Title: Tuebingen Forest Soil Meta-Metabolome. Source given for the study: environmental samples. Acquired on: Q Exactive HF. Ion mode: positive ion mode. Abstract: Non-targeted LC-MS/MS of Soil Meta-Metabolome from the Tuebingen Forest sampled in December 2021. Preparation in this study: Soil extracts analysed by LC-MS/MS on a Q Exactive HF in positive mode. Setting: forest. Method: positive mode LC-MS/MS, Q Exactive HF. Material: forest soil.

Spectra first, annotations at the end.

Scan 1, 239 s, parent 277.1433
{"peakList": {"81.0704": [23, "C6H9+"], "93.0703": [17, "C7H9+"], "95.0861": [20, "C7H11+"], "105.0702": [24, "C8H9+"], "107.0859": [38, "C8H11+"], "109.0288": [19, "C6H5O2+"], "109.0651": [17, "C7H9O+"], "119.0857": [24, "C9H11+"], "121.1012": 18, "131.0859": [19, "C10H11+"], "133.1010": 20, "143.0853": [17, "C11H11+"], "145.1011": [26, "C11H13+"], "147.0805": [16, "C10H11O+"], "149.0601": [19, "C9H9O2+"], "157.1015": [22, "C12H13+"], "159.1168": [28, "C12H15+"], "161.0961": [15, "C11H13O+"], "161.1327": [16, "C12H17+"], "171.1164": [27, "C13H15+"], "173.0961": [19, "C12H13O+"], "185.1326": [32, "C14H17+ (loss of C2H4O4)"], "187.1115": [19, "C13H15O+ (loss of C3H6O3)"], "188.9244": 26, "189.1272": [23, "C13H17O+ (loss of C3H4O3)"], "197.1321": [19, "C15H17+ (loss of CH4O4)"], "203.1431": [40, "C14H19O+ (loss of C2H2O3)"], "213.1275": [50, "C15H17O+ (loss of CH2O2 + H2O)"], "215.1425": [31, "C15H19O+ (loss of CH2O3)"], "231.1379": [100, "C15H19O2+ (loss of CH2O2)"], "233.1163": 17, "233.1537": [20, "C15H21O2+ (loss of CO2)"], "236.9404": 27, "256.9404": 52, "257.0694": 22, "277.1431": [46, "C16H21O4+ precursor"]}}
Scan 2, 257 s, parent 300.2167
{"peakList": {"57.0705": [11, "C4H9+"], "67.0547": [4, "C5H7+"], "74.0970": 100, "75.1001": 5, "81.0703": [7, "C6H9+"], "93.0699": [4, "C7H9+"], "95.0860": [8, "C7H11+"], "97.0647": [4, "C6H9O+"], "105.0701": [6, "C8H9+"], "107.0855": [5, "C8H11+"], "109.1016": [6, "C8H13+"], "119.0856": [8, "C9H11+"], "121.1011": 5, "131.0853": [6, "C10H11+"], "133.1009": 11, "135.0800": [5, "C9H11O+"], "143.0855": [4, "C11H11+"], "145.1007": [5, "C11H13+"], "147.0800": [5, "C10H11O+"], "149.0959": [4, "C10H13O+"], "159.0796": 4, "159.1162": [5, "C12H15+"], "165.0910": [11, "C10H13O2+"], "169.1007": [4, "C13H13+"], "173.0957": 5, "173.1320": [9, "C13H17+"], "187.1118": [9, "C13H15O+"], "199.1115": 6, "201.1269": [5, "C14H17O+ (loss of C2H13NO3)"], "226.8934": 4, "230.9420": 8, "246.9368": 7, "255.1736": 6, "257.1527": 5, "274.9320": 50, "276.8992": 7}}
Scan 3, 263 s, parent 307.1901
{"peakList": {"59.0498": [8, "C3H7O+"], "71.0499": [10, "C4H7O+"], "74.0969": 14, "81.0704": [11, "C6H9+"], "93.0702": [11, "C7H9+"], "95.0860": [11, "C7H11+"], "99.0443": [14, "C5H7O2+"], "105.0701": [9, "C8H9+"], "107.0858": [100, "C8H11+"], "108.0890": 10, "119.0855": [8, "C9H11+"], "121.1013": 25, "133.1013": 9, "145.1005": [8, "C11H13+"], "147.1171": [9, "C11H15+"], "149.0961": [21, "C10H13O+"], "157.1011": [7, "C12H13+"], "159.1168": [15, "C12H15+"], "167.1065": [91, "C10H15O2+"], "168.1099": 10, "171.9821": 12, "173.1325": [8, "C13H17+"], "175.1119": [18, "C12H15O+"], "177.1274": [7, "C12H17O+"], "191.1433": [14, "C13H19O+"], "203.1064": [7, "C13H15O2+"], "217.1220": [8, "C14H17O2+ (loss of C4H10O2)"], "219.1741": [7, "C15H23O+ (loss of C3H4O3)"], "241.1006": 8, "243.1384": [10, "C16H19O2+ (loss of C2H8O2)"], "247.1693": [19, "C16H23O2+ (loss of C2H4O2)"], "257.0959": 32, "261.1488": [9, "C16H21O3+ (loss of C2H6O)"], "261.1848": [25, "C17H25O2+ (loss of CH2O2)"], "289.1790": 24, "307.1901": [25, "C18H27O4+ precursor"]}}
Scan 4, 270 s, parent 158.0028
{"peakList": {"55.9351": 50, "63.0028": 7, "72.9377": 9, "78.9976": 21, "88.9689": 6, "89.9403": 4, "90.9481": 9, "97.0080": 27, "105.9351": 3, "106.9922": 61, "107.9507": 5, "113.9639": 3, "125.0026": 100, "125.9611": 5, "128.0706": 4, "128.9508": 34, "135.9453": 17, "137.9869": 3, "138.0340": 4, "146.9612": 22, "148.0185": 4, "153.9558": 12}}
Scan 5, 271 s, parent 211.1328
{"peakList": {"69.0704": [9, "C5H9+"], "71.0498": [18, "C4H7O+"], "81.0704": [6, "C6H9+"], "93.0702": 3, "95.0860": [8, "C7H11+"], "97.0650": 3, "107.0857": [7, "C8H11+"], "109.0652": 4, "109.1017": 4, "111.0443": [22, "C6H7O2+"], "111.0805": 4, "113.0597": 4, "121.1015": 4, "123.0805": [100, "C8H11O+ (loss of C4H8O2)"], "123.1167": 4, "124.0839": 10, "125.0962": [18, "C8H13O+ (loss of C4H6O2)"], "127.0753": [5, "C7H11O2+ (loss of C5H8O)"], "141.0908": [5, "C8H13O2+ (loss of C4H6O)"], "147.1165": 4, "151.1116": [16, "C10H15O+ (loss of C2H4O2)"], "153.0909": [84, "C9H13O2+ (loss of C3H6O)"], "154.0947": 7, "165.1273": [14, "C11H17O+ (loss of CH2O2)"], "169.1221": 4, "187.9167": 26, "193.1223": [10, "C12H17O2+ (loss of H2O)"], "193.1588": 8, "205.9272": 28, "211.1324": [83, "C12H19O3+ precursor"]}}
Scan 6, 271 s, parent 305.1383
{"peakList": {"69.0704": 4, "74.0970": 4, "81.0705": 4, "95.0859": [4, "C7H11+"], "107.0858": [8, "C8H11+"], "109.0652": 3, "119.0856": 3, "121.0647": 4, "137.0234": [8, "C7H5O3+"], "145.0648": 3, "145.1012": [5, "C11H13+"], "157.1014": 4, "159.0808": [4, "C11H11O+"], "159.1169": [6, "C12H15+"], "163.0754": [7, "C10H11O2+"], "171.1166": 4, "173.1325": [7, "C13H17+"], "177.0546": [100, "C10H9O3+"], "178.0579": 13, "185.0965": 4, "189.0545": [19, "C11H9O3+"], "197.1324": [9, "C15H17+"], "203.0703": [24, "C12H11O3+"], "215.1431": [25, "C15H19O+ (loss of C2H2O4)"], "216.1472": 4, "217.1225": [8, "C14H17O2+ (loss of C3H4O3)"], "217.1584": [11, "C15H21O+ (loss of C2O4)"], "241.1226": [5, "C16H17O2+ (loss of CH2O2 + H2O)"], "243.1377": [11, "C16H19O2+ (loss of CH2O3)"], "259.1330": [12, "C16H19O3+ (loss of CH2O2)"], "261.1487": [9, "C16H21O3+ (loss of CO2)"], "305.1378": [83, "C17H21O5+ precursor"]}}
Scan 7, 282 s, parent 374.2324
{"peakList": {"57.0704": [11, "C4H9+"], "69.0341": 3, "74.0970": [100, "C4H12N+"], "75.1002": 4, "81.0703": [5, "C6H9+"], "93.0699": [4, "C7H9+"], "95.0857": [5, "C7H11+"], "97.0650": 3, "107.0858": [7, "C8H11+"], "109.0648": 4, "109.1012": [5, "C8H13+"], "111.0808": 3, "119.0854": [4, "C9H11+"], "121.1013": 5, "133.1010": 5, "137.0596": 3, "145.0646": [4, "C10H9O+"], "147.0796": 6, "149.0961": [7, "C10H13O+"], "159.1163": [4, "C12H15+"], "161.0954": [6, "C11H13O+"], "171.1164": 3, "187.1115": [4, "C13H15O+"], "189.1263": 6, "195.1174": 4, "209.1324": 3, "211.1482": 3, "222.0000": 5, "251.1780": 5, "253.1950": [5, "C19H25+"], "269.1898": [8, "C19H25O+"], "271.2024": 3, "315.1954": [28, "C20H27O3+ (loss of C2H5NO)"], "316.1982": 7, "359.1480": 3}}
Scan 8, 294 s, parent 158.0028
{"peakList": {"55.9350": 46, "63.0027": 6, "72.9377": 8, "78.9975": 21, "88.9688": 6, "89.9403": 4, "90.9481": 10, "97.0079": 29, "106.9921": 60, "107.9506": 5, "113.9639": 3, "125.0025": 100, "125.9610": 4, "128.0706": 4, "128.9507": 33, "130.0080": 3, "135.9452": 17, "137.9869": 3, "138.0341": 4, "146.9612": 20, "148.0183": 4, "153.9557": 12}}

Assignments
1 (277.1433): Ion formula C16H21O4+; adduct and structure open.
2 (300.2167): Ion formula C16H30NO4+; adduct and structure open.
3 (307.1901): Ion formula C18H27O4+; adduct and structure open.
4 (158.0028): Unassigned.
5 (211.1328): Ion formula C12H19O3+; adduct and structure open.
6 (305.1383): Ion formula C17H21O5+; adduct and structure open.
7 (374.2324): Ion formula C22H32NO4+; adduct and structure open.
8 (158.0028): Unassigned.
